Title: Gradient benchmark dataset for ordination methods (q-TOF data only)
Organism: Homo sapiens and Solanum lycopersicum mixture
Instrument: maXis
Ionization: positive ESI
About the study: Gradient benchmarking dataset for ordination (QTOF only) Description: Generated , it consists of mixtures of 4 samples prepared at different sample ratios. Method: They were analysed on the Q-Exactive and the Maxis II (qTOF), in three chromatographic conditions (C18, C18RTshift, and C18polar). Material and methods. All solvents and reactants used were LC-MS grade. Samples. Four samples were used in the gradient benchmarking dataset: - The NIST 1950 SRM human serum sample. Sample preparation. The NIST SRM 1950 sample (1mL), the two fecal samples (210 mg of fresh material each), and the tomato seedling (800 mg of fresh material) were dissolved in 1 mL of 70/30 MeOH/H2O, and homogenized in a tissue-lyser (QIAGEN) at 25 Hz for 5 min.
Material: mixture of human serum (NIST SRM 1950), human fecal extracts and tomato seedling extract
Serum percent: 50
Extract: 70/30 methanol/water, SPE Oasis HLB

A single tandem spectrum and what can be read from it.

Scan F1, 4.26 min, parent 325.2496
strong (>30%): 91.053 93.069 107.085 109.100 117.069 [C9H9+] 119.085 [C9H11+] 121.101 [C9H13+] 131.085 133.099 135.117 [C10H15+] 145.101 [C11H13+] 159.116 173.133 [C13H17+] 215.179
Result: Composition C21H34NaO+; not identified further. Another ion of the same compound would help confirm this.
